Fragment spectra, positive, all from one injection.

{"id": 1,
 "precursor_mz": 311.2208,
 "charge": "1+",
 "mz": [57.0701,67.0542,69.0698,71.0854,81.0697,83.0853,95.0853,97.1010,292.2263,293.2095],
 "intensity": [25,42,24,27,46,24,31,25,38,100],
 "annotation": ["C4H9+","C5H7+","C5H9+","C5H11+","C6H9+","C6H11+","C7H11+","C7H13+","","C18H29O3+ loss of H2O"]}
Assignment: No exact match. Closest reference: 8-hydroxy-8-(3-octyloxiran-2-yl)octanoic acid, CCCCCCCCC1OC1C(O)CCCCCCC(=O)O ([M+H-H2O]+ 297.2424), shifted by +13.9793 (+O -H2). (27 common, 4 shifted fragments) That gives C18H31O4+. Likely change: CH2 oxidized to a carbonyl. The link is tentative. tR 0.1 min.

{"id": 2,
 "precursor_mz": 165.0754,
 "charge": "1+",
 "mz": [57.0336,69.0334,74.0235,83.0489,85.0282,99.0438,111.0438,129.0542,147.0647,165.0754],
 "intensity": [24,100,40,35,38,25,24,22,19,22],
 "annotation": ["C3H5O+","C4H5O+ loss of C2H8O4","","C5H7O+ loss of CH6O4","C4H5O2+ loss of C2H8O3","C5H7O2+ loss of CH6O3","C6H7O2+ loss of 3 H2O","C6H9O3+ loss of 2 H2O","C6H11O4+ loss of H2O","C6H13O5+ precursor"]}
Assignment: Ion formula C6H13O5+; adduct and structure open. tR 0.3 min.
Chance of each structure: Mannitol, OCC(O)C(O)C(O)C(O)CO as [M+H-H2O]+ 9%; 1,5-anhydro-glucitol, OCC1OCC(O)C(O)C1O as [M+H]+ 9%; 2-[(1R)-1,2-dihydroxyethyl]oxolane-3,4-diol, OCC(O)C1OCC(O)C1O as [M+H]+ 7%; 3,4,5-trihydroxy-2-(hydroxymethyl)pentanal, O=CC(CO)C(O)C(O)CO as [M+H]+ 5%; not listed 70%

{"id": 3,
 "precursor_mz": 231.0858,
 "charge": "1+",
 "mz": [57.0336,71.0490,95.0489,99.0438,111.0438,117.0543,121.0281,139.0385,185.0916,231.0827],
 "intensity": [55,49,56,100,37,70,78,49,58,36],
 "annotation": ["C3H5O+","C4H7O+","C6H7O+","C5H7O2+","C6H7O2+","C5H9O3+","C7H5O2+","C7H7O3+ loss of C3H8O3","",""]}
Assignment: Ion formula C10H15O6+; adduct and structure open. tR 0.5 min.

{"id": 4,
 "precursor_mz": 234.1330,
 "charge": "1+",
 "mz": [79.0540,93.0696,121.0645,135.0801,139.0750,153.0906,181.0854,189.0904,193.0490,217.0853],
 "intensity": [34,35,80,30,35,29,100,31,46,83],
 "annotation": ["C6H7+","C7H9+","C8H9O+","C9H11O+ loss of CH9NO4","C8H11O2+ loss of C2H9NO3","C9H13O2+ loss of CH7NO3","C10H13O3+ loss of 2 H2O + NH3","","",""]}
Assignment: Likely formula C10H16O5 ([M+NH4]+, ion C10H20NO5+). tR 0.5 min.

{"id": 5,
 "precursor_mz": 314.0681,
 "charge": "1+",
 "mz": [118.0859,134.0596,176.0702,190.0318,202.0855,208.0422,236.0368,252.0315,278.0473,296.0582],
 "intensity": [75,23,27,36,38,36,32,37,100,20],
 "annotation": ["C5H12NO2+","C8H8NO+","C10H10NO2+","C10H8NOS+","C12H12NO2+","C10H10NO2S+","C11H10NO3S+ loss of C2H6O3","C11H10NO4S+ loss of C2H6O2","C13H12NO4S+ loss of 2 H2O","C13H14NO5S+ loss of H2O"]}
Assignment: Likely formula C13H15NO6S ([M+H]+, ion C13H16NO6S+). tR 0.6 min.

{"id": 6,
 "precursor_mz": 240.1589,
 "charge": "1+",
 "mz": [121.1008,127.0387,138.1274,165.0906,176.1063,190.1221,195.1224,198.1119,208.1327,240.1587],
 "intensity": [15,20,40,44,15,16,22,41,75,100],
 "annotation": ["C9H13+","C6H7O3+","C9H16N+","C10H13O2+ loss of C3H9NO","C11H14NO+ loss of C2H8O2","C12H16NO+ loss of CH6O2","","C10H16NO3+ loss of C3H6","C12H18NO2+ loss of CH4O","C13H22NO3+ precursor"]}
Assignment: Ion formula C13H22NO3+; adduct and structure open. tR 0.6 min.

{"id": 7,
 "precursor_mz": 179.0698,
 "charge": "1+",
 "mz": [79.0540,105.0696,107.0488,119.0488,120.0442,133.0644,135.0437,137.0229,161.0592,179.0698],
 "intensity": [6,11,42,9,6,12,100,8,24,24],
 "annotation": ["C6H7+","","C7H7O+ loss of C3H4O2","C8H7O+ loss of C2H4O2","","C9H9O+ loss of CH2O2","C8H7O2+ loss of C2H4O","","C10H9O2+ loss of H2O","C10H11O3+ precursor"]}
Assignment: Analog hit: Vanylglycol | COc1cc(C(O)CO)ccc1O | [M+H-H2O]+ | delta +12.0000 | +C. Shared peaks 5, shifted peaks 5. That gives C10H11O3+. The formula is firmer than the structure. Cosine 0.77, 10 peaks. tR 0.6 min.

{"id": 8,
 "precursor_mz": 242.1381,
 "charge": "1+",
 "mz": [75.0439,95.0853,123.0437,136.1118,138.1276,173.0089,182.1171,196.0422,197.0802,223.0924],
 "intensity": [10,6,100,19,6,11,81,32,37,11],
 "annotation": ["C3H7O2+","C7H11+","C7H7O2+","C9H14N+","C9H16N+","","C10H16NO2+ loss of C2H4O2","","C10H13O4+ loss of C2H7N",""]}
Assignment: Ion formula C12H20NO4+; adduct and structure open. tR 0.8 min.

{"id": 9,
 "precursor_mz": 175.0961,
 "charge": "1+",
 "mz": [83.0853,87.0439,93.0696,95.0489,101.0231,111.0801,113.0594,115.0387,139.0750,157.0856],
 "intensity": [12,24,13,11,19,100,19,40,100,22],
 "annotation": ["C6H11+ loss of C2H4O4","C4H7O2+ loss of C4H8O2","C7H9+ loss of CH6O4","C6H7O+ loss of C2H8O3","C4H5O3+ loss of C4H10O","C7H11O+ loss of CH2O2 + H2O","C6H9O2+ loss of C2H6O2","C5H7O3+ loss of C3H8O","C8H11O2+ loss of 2 H2O","C8H13O3+ loss of H2O"]}
Assignment: Ion formula C8H15O4+; adduct and structure open. tR 0.8 min.

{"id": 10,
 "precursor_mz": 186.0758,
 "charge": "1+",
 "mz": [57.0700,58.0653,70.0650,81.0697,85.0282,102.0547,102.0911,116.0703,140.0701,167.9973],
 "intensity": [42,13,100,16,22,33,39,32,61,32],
 "annotation": ["C4H9+","C3H8N+","C4H8N+","C6H9+","C4H5O2+","C4H8NO2+ loss of C4H4O2","C5H12NO+ loss of C3O3","C5H10NO2+ loss of C3H2O2","C7H10NO2+ loss of CH2O2",""]}
Assignment: Ion formula C8H12NO4+; adduct and structure open. tR 0.9 min.

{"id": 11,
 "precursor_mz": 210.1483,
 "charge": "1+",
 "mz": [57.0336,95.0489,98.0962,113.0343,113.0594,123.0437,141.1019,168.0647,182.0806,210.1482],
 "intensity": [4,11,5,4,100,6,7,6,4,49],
 "annotation": ["","C6H7O+","C6H12N+","","C6H9O2+ loss of C6H11N","C7H7O2+ loss of C5H13N","","","","C12H20NO2+ precursor"]}
Assignment: Ion formula C12H20NO2+; adduct and structure open. tR 1.2 min.

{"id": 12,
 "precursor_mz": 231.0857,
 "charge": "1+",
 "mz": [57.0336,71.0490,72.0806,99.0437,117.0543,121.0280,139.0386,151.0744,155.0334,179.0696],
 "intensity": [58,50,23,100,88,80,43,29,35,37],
 "annotation": ["C3H5O+","C4H7O+","","C5H7O2+","C5H9O3+","C7H5O2+","C7H7O3+ loss of C3H8O3","C9H11O2+ loss of CH4O4","C7H7O4+ loss of C3H8O2",""]}
Assignment: Ion formula C10H15O6+; adduct and structure open. tR 1.3 min.

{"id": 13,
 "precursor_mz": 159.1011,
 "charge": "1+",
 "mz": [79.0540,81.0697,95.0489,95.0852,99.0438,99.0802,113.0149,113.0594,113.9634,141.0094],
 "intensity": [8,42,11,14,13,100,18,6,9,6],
 "annotation": ["C6H7+ loss of C2H8O3","C6H9+ loss of C2H6O3","C6H7O+ loss of C2H8O2","C7H11+ loss of CH2O2 + H2O","C5H7O2+ loss of C3H8O","C6H11O+ loss of C2H4O2","","C6H9O2+ loss of C2H6O","",""]}
Assignment: Likely formula C8H14O3 ([M+H]+, ion C8H15O3+). tR 1.3 min.

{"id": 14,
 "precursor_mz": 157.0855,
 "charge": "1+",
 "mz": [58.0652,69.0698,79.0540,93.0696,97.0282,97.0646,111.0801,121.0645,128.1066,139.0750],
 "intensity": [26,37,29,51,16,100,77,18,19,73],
 "annotation": ["","C5H9+ loss of C3H4O3","C6H7+ loss of C2H6O3","C7H9+ loss of CH2O2 + H2O","C5H5O2+ loss of C3H8O","C6H9O+ loss of C2H4O2","C7H11O+ loss of CH2O2","C8H9O+ loss of 2 H2O","","C8H11O2+ loss of H2O"]}
Assignment: Ion formula C8H13O3+; adduct and structure open. tR 1.3 min.

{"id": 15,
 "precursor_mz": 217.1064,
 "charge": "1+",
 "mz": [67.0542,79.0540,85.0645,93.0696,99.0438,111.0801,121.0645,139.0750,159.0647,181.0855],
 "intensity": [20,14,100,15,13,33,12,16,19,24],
 "annotation": ["C5H7+","C6H7+","C5H9O+","C7H9+","C5H7O2+","C7H11O+","C8H9O+ loss of C2H8O4","C8H11O2+ loss of C2H6O3","C7H11O4+ loss of C3H6O","C10H13O3+ loss of 2 H2O"]}
Assignment: Ion formula C10H17O5+; adduct and structure open. tR 1.4 min.

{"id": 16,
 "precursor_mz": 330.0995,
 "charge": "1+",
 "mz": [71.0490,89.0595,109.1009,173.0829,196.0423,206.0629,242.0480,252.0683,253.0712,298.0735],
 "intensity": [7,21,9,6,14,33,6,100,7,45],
 "annotation": ["C4H7O+","C4H9O2+","C8H13+","","C9H10NO2S+","C11H12NOS+","C10H12NO4S+ loss of C4H8O2","C12H14NO3S+ loss of C2H6O3","","C13H16NO5S+ loss of CH4O"]}
Assignment: Likely formula C14H19NO6S ([M+H]+, ion C14H20NO6S+). tR 1.6 min.

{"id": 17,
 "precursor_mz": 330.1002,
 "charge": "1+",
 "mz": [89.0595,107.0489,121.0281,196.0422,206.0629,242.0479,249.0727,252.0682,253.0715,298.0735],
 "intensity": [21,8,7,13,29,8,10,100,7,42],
 "annotation": ["C4H9O2+","C7H7O+","C7H5O2+","C9H10NO2S+","C11H12NOS+","C10H12NO4S+ loss of C4H8O2","","C12H14NO3S+ loss of C2H6O3","","C13H16NO5S+ loss of CH4O"]}
Assignment: Likely formula C14H19NO6S ([M+H]+, ion C14H20NO6S+). tR 2.1 min.

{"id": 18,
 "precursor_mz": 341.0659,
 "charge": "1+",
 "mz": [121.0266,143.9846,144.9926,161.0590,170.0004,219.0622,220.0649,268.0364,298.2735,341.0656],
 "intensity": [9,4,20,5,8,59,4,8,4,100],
 "annotation": ["C5H6NaO2+","","C3H6NaO3S+","C10H9O2+","","C10H12NaO4+","","C10H13NaO5S+•","","C13H18NaO7S+ precursor"]}
Assignment: Likely formula C13H18O7S ([M+Na]+, ion C13H18NaO7S+). tR 2.2 min.

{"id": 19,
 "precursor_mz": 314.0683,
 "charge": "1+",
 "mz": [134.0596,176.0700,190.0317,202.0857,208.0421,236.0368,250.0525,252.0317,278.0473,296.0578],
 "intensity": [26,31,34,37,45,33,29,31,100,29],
 "annotation": ["C8H8NO+","C10H10NO2+","C10H8NOS+","C12H12NO2+","C10H10NO2S+","C11H10NO3S+ loss of C2H6O3","C12H12NO3S+ loss of CH2O2 + H2O","C11H10NO4S+ loss of C2H6O2","C13H12NO4S+ loss of 2 H2O","C13H14NO5S+ loss of H2O"]}
Assignment: Likely formula C13H15NO6S ([M+H]+, ion C13H16NO6S+). tR 2.4 min.

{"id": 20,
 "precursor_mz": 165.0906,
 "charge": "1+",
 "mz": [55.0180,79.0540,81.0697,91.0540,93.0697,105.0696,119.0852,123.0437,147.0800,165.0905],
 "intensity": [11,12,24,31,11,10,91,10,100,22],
 "annotation": ["C3H3O+","C6H7+ loss of C4H6O2","C6H9+ loss of C4H4O2","C7H7+ loss of C3H6O2","C7H9+ loss of C3H4O2","C8H9+ loss of C2H4O2","C9H11+ loss of CH2O2","C7H7O2+ loss of C3H6","C10H11O+ loss of H2O","C10H13O2+ precursor"]}
Assignment: Ion formula C10H13O2+; adduct and structure open. tR 2.4 min.

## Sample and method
Sample origin: Alternaria
Mass spectrometer: Q Exactive
Time: 3 weeks
Material: fungal culture extract
Extract: ethyl acetate
Method: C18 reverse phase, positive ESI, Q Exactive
Title: Chemical and Genetic Fungal Diversity
Tags: LCMS, ALTERNARIA
MassIVE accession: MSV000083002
